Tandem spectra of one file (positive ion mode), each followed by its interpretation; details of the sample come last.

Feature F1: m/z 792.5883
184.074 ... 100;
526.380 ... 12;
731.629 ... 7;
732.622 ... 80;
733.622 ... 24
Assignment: [M+H]+ of PC O-38:6, C46H82NO7P (rule-based lipid annotation). Retention 19.9 min.
Annotated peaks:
m/z 184.074 C5H15NO4P+

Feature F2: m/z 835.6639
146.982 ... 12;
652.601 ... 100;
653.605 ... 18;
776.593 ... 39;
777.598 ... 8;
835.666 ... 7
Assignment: Likely formula C47H93N2O6P ([M+Na]+, ion C47H93N2NaO6P+). Likely class: Sphingolipids. Estimated probability 0.96. Retention 23.3 min.
Annotated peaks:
m/z 835.666 precursor
m/z 776.593 C44H84NNaO6P+ loss of C3H9N
m/z 146.982 C2H5NaO4P+

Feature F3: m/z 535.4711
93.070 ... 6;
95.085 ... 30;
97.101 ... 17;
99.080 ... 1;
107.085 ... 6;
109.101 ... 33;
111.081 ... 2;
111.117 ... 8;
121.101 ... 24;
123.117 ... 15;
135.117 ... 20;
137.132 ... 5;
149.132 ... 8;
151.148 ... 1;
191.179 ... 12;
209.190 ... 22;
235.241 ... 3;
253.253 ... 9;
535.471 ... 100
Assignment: Composition C34H63O4+; not identified further. Likely class: Glycerolipids. Estimated probability 0.95. Retention 18.1 min.
Annotated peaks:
m/z 535.471 precursor
m/z 253.253 C17H33O+
m/z 235.241 C17H31+
m/z 209.190 C14H25O+
m/z 191.179 C14H23+
m/z 151.148 C11H19+
m/z 149.132 C11H17+
m/z 137.132 C10H17+
m/z 135.117 C10H15+
m/z 123.117 C9H15+
m/z 121.101 C9H13+
m/z 111.117 C8H15+
m/z 111.081 C7H11O+
m/z 109.101 C8H13+
m/z 107.085 C8H11+
m/z 99.080 C6H11O+
m/z 97.101 C7H13+
m/z 95.085 C7H11+
m/z 93.070 C7H9+

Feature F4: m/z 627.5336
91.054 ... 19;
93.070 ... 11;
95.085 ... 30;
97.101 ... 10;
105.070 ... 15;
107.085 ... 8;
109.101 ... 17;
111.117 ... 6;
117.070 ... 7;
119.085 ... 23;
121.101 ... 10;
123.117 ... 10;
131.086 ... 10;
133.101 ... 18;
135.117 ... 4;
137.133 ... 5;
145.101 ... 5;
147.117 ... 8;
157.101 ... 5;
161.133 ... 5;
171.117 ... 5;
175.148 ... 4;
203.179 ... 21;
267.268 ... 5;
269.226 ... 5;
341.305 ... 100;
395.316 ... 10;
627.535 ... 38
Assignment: Composition C41H71O4+; not identified further. Likely class: Glycerolipids. Estimated probability 0.96. Retention 17.0 min.
Annotated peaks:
m/z 627.535 precursor
m/z 395.316 C24H43O4+
m/z 341.305 C21H41O3+
m/z 269.226 C20H29+
m/z 267.268 C18H35O+
m/z 203.179 C15H23+
m/z 175.148 C13H19+
m/z 171.117 C13H15+
m/z 161.133 C12H17+
m/z 157.101 C12H13+
m/z 147.117 C11H15+
m/z 145.101 C11H13+
m/z 137.133 C10H17+
m/z 135.117 C10H15+
m/z 133.101 C10H13+
m/z 131.086 C10H11+
m/z 123.117 C9H15+
m/z 121.101 C9H13+
m/z 119.085 C9H11+
m/z 117.070 C9H9+
m/z 111.117 C8H15+
m/z 109.101 C8H13+
m/z 107.085 C8H11+
m/z 105.070 C8H9+
m/z 97.101 C7H13+
m/z 95.085 C7H11+
m/z 93.070 C7H9+
m/z 91.054 C7H7+

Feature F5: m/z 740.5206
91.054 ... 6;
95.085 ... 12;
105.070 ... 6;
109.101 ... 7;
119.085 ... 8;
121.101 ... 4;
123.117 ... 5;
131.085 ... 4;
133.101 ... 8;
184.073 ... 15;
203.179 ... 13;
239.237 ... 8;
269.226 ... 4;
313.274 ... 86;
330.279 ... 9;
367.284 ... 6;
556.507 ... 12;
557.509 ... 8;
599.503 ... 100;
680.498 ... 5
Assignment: Composition C41H75NO8P+; not identified further. Likely class: Glycerophospholipids. Estimated probability 1.00. Retention 19.3 min.
Annotated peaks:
m/z 599.503 C39H67O4+
m/z 556.507 C37H66NO2+
m/z 367.284 C22H39O4+
m/z 330.279 C22H36NO+
m/z 313.274 C19H37O3+
m/z 269.226 C20H29+
m/z 239.237 C16H31O+
m/z 203.179 C15H23+
m/z 184.073 C5H15NO4P+
m/z 133.101 C10H13+
m/z 131.085 C10H11+
m/z 123.117 C9H15+
m/z 121.101 C9H13+
m/z 119.085 C9H11+
m/z 109.101 C8H13+
m/z 105.070 C8H9+
m/z 95.085 C7H11+
m/z 91.054 C7H7+

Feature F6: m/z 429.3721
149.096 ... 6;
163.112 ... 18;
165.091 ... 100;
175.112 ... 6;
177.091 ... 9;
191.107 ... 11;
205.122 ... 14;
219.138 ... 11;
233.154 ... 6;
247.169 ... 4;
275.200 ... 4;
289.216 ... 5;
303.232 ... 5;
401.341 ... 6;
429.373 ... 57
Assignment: Composition C29H49O2+; not identified further. Likely class: Prenol lipids. Estimated probability 0.98. Retention 16.0 min.
Annotated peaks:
m/z 429.373 precursor
m/z 401.341 C27H45O2+ loss of C2H4
m/z 303.232 C20H31O2+
m/z 289.216 C19H29O2+
m/z 275.200 C18H27O2+
m/z 247.169 C16H23O2+
m/z 233.154 C15H21O2+
m/z 219.138 C14H19O2+
m/z 205.122 C13H17O2+
m/z 191.107 C12H15O2+
m/z 177.091 C11H13O2+
m/z 175.112 C12H15O+
m/z 165.091 C10H13O2+
m/z 163.112 C11H15O+
m/z 149.096 C10H13O+

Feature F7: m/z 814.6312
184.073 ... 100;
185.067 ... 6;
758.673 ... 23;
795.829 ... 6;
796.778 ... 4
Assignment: phosphatidylcholine; PC 38:2; C46H88NO8P; [M+H]+. Retention 22.6 min.
Annotated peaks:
m/z 184.073 C5H15NO4P+

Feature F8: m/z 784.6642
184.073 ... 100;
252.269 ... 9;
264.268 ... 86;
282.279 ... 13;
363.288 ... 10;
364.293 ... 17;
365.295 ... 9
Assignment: hexosylceramide; HexCer 18:1;O2/22:0; C46H89NO8; [M+H]+. Retention 23.5 min.
Annotated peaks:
m/z 363.288 C23H39O3+
m/z 282.279 C18H36NO+
m/z 264.268 C18H34N+
m/z 252.269 C17H34N+

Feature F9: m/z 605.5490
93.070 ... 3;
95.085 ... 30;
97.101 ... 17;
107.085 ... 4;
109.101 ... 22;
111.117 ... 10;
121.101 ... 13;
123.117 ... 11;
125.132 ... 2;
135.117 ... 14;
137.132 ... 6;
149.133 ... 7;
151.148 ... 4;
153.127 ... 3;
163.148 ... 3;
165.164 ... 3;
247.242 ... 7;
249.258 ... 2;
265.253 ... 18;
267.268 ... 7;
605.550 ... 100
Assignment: Composition C39H73O4+; not identified further. Likely class: Glycerolipids. Estimated probability 1.00. Retention 18.6 min.
Annotated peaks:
m/z 605.550 precursor
m/z 267.268 C18H35O+
m/z 265.253 C18H33O+
m/z 249.258 C18H33+
m/z 247.242 C18H31+
m/z 165.164 C12H21+
m/z 163.148 C12H19+
m/z 153.127 C10H17O+
m/z 151.148 C11H19+
m/z 149.133 C11H17+
m/z 137.132 C10H17+
m/z 135.117 C10H15+
m/z 125.132 C9H17+
m/z 123.117 C9H15+
m/z 121.101 C9H13+
m/z 111.117 C8H15+
m/z 109.101 C8H13+
m/z 107.085 C8H11+
m/z 97.101 C7H13+
m/z 95.085 C7H11+
m/z 93.070 C7H9+

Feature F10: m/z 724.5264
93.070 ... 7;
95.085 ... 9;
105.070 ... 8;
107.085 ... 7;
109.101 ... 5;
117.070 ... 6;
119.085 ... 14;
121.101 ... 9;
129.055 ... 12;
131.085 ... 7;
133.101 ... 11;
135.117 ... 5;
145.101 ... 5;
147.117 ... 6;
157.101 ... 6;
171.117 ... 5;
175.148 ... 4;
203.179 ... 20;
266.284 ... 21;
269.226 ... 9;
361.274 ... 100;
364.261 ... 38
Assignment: Composition C41H75NO7P+; not identified further. Likely class: Glycerophospholipids. Estimated probability 1.00. Retention 20.2 min.
Annotated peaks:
m/z 364.261 C18H39NO4P+
m/z 361.274 C23H37O3+
m/z 269.226 C20H29+
m/z 266.284 C18H36N+
m/z 203.179 C15H23+
m/z 175.148 C13H19+
m/z 171.117 C13H15+
m/z 157.101 C12H13+
m/z 147.117 C11H15+
m/z 145.101 C11H13+
m/z 135.117 C10H15+
m/z 133.101 C10H13+
m/z 131.085 C10H11+
m/z 129.055 C6H9O3+
m/z 121.101 C9H13+
m/z 119.085 C9H11+
m/z 117.070 C9H9+
m/z 109.101 C8H13+
m/z 107.085 C8H11+
m/z 105.070 C8H9+
m/z 95.085 C7H11+
m/z 93.070 C7H9+

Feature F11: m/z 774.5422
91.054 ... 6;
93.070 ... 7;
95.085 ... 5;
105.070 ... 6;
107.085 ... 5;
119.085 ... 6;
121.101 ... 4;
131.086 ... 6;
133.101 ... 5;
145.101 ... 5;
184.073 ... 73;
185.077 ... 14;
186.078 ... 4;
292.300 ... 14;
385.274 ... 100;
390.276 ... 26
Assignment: Composition C45H77NO7P+; not identified further. Likely class: Glycerophospholipids. Estimated probability 0.99. Retention 19.9 min.
Annotated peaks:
m/z 390.276 C20H41NO4P+
m/z 385.274 C25H37O3+
m/z 292.300 C20H38N+
m/z 184.073 C5H15NO4P+
m/z 145.101 C11H13+
m/z 133.101 C10H13+
m/z 131.086 C10H11+
m/z 121.101 C9H13+
m/z 119.085 C9H11+
m/z 107.085 C8H11+
m/z 105.070 C8H9+
m/z 95.085 C7H11+
m/z 93.070 C7H9+
m/z 91.054 C7H7+

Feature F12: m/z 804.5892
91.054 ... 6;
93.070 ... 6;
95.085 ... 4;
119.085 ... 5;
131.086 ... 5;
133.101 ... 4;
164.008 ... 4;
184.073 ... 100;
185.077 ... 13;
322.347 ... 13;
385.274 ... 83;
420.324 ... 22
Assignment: Composition C47H83NO7P+; not identified further. Likely class: Glycerophospholipids. Estimated probability 1.00. Retention 22.8 min.
Annotated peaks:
m/z 420.324 C22H47NO4P+
m/z 385.274 C25H37O3+
m/z 322.347 C22H44N+
m/z 184.073 C5H15NO4P+
m/z 133.101 C10H13+
m/z 131.086 C10H11+
m/z 119.085 C9H11+
m/z 95.085 C7H11+
m/z 93.070 C7H9+
m/z 91.054 C7H7+

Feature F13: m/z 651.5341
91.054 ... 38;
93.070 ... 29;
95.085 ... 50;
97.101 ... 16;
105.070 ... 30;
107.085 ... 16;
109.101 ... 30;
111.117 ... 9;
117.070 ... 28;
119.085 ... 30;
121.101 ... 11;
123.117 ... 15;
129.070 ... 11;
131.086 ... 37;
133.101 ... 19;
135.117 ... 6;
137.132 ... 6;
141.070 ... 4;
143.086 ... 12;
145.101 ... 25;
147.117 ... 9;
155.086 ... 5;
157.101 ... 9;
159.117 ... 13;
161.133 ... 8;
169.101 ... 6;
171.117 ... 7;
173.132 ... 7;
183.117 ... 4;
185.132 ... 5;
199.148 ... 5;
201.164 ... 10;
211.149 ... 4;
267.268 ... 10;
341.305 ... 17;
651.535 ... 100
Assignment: Likely formula C43H72O5 ([M+H-H2O]+, ion C43H71O4+). Likely class: Glycerolipids. Estimated probability 0.95. Retention 16.7 min.
Annotated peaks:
m/z 651.535 precursor
m/z 341.305 C21H41O3+
m/z 267.268 C18H35O+
m/z 201.164 C15H21+
m/z 199.148 C15H19+
m/z 185.132 C14H17+
m/z 183.117 C14H15+
m/z 173.132 C13H17+
m/z 171.117 C13H15+
m/z 169.101 C13H13+
m/z 161.133 C12H17+
m/z 159.117 C12H15+
m/z 157.101 C12H13+
m/z 155.086 C12H11+
m/z 147.117 C11H15+
m/z 145.101 C11H13+
m/z 143.086 C11H11+
m/z 141.070 C11H9+
m/z 137.132 C10H17+
m/z 135.117 C10H15+
m/z 133.101 C10H13+
m/z 131.086 C10H11+
m/z 129.070 C10H9+
m/z 123.117 C9H15+
m/z 121.101 C9H13+
m/z 119.085 C9H11+
m/z 117.070 C9H9+
m/z 111.117 C8H15+
m/z 109.101 C8H13+
m/z 107.085 C8H11+
m/z 105.070 C8H9+
m/z 97.101 C7H13+
m/z 95.085 C7H11+
m/z 93.070 C7H9+
m/z 91.054 C7H7+

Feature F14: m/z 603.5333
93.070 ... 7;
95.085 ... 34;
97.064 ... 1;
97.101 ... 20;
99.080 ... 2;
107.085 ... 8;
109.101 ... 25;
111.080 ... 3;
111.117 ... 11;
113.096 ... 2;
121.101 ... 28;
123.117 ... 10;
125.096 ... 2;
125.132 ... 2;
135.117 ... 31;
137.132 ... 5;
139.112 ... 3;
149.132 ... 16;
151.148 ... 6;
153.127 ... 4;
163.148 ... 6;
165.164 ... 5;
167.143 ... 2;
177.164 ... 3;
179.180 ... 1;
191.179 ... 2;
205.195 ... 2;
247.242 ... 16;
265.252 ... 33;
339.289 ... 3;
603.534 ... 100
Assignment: Composition C39H71O4+; not identified further. Likely class: Glycerolipids. Estimated probability 1.00. Retention 23.4 min.
Annotated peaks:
m/z 603.534 precursor
m/z 339.289 C21H39O3+
m/z 265.252 C18H33O+
m/z 247.242 C18H31+
m/z 205.195 C15H25+
m/z 191.179 C14H23+
m/z 179.180 C13H23+
m/z 177.164 C13H21+
m/z 167.143 C11H19O+
m/z 165.164 C12H21+
m/z 163.148 C12H19+
m/z 153.127 C10H17O+
m/z 151.148 C11H19+
m/z 149.132 C11H17+
m/z 139.112 C9H15O+
m/z 137.132 C10H17+
m/z 135.117 C10H15+
m/z 125.132 C9H17+
m/z 125.096 C8H13O+
m/z 123.117 C9H15+
m/z 121.101 C9H13+
m/z 113.096 C7H13O+
m/z 111.117 C8H15+
m/z 111.080 C7H11O+
m/z 109.101 C8H13+
m/z 107.085 C8H11+
m/z 99.080 C6H11O+
m/z 97.101 C7H13+
m/z 97.064 C6H9O+
m/z 95.085 C7H11+
m/z 93.070 C7H9+

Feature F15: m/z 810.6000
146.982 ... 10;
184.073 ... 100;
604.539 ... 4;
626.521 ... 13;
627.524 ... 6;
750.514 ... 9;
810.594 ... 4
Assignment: Likely formula C46H84NO8P ([M+H]+, ion C46H85NO8P+). Likely class: Glycerophospholipids. Estimated probability 0.99. Retention 21.1 min.
Annotated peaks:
m/z 810.594 precursor
m/z 184.073 C5H15NO4P+

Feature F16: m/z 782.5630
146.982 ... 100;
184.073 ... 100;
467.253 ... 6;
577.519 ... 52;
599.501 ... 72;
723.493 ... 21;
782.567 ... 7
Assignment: Composition C42H82NNaO8P+; not identified further. Likely class: Glycerophospholipids. Estimated probability 0.97. Retention 20.6 min.
Annotated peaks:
m/z 782.567 precursor
m/z 723.493 C39H73NaO8P+ loss of C3H9N
m/z 577.519 C37H69O4+
m/z 467.253 C23H41NaO6P+
m/z 146.982 C2H5NaO4P+

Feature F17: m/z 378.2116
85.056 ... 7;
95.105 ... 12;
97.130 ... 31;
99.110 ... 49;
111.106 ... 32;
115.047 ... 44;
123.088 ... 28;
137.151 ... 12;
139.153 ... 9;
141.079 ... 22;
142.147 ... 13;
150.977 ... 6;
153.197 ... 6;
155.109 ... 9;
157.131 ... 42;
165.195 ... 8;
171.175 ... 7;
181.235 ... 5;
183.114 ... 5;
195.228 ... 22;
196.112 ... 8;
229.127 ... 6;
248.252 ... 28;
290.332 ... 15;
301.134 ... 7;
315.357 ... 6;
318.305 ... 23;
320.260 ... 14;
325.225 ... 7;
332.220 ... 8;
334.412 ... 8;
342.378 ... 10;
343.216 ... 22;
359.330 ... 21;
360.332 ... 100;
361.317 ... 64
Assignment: Unknown. Retention 18.0 min.

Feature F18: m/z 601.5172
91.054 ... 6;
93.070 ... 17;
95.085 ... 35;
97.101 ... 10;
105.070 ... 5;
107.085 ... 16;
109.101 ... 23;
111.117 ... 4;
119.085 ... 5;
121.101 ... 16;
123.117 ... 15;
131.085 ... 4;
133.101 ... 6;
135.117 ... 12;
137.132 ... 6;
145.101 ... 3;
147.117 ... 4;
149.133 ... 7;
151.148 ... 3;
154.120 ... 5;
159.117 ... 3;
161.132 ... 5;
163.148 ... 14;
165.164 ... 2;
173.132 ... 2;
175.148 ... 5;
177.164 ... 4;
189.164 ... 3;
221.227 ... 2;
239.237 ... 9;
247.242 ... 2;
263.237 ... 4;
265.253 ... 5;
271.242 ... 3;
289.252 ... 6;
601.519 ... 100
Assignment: Likely formula C39H70O5 ([M+H-H2O]+, ion C39H69O4+). Likely class: Glycerolipids. Estimated probability 0.96. Retention 15.7 min.
Annotated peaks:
m/z 601.519 precursor
m/z 289.252 C20H33O+
m/z 271.242 C20H31+
m/z 265.253 C18H33O+
m/z 263.237 C18H31O+
m/z 247.242 C18H31+
m/z 239.237 C16H31O+
m/z 221.227 C16H29+
m/z 189.164 C14H21+
m/z 177.164 C13H21+
m/z 175.148 C13H19+
m/z 173.132 C13H17+
m/z 165.164 C12H21+
m/z 163.148 C12H19+
m/z 161.132 C12H17+
m/z 159.117 C12H15+
m/z 151.148 C11H19+
m/z 149.133 C11H17+
m/z 147.117 C11H15+
m/z 145.101 C11H13+
m/z 137.132 C10H17+
m/z 135.117 C10H15+
m/z 133.101 C10H13+
m/z 131.085 C10H11+
m/z 123.117 C9H15+
m/z 121.101 C9H13+
m/z 119.085 C9H11+
m/z 111.117 C8H15+
m/z 109.101 C8H13+
m/z 107.085 C8H11+
m/z 105.070 C8H9+
m/z 97.101 C7H13+
m/z 95.085 C7H11+
m/z 93.070 C7H9+
m/z 91.054 C7H7+

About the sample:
Sample origin: Homo sapiens
Mass spectrometer: LTQ Velos ETD
Preparation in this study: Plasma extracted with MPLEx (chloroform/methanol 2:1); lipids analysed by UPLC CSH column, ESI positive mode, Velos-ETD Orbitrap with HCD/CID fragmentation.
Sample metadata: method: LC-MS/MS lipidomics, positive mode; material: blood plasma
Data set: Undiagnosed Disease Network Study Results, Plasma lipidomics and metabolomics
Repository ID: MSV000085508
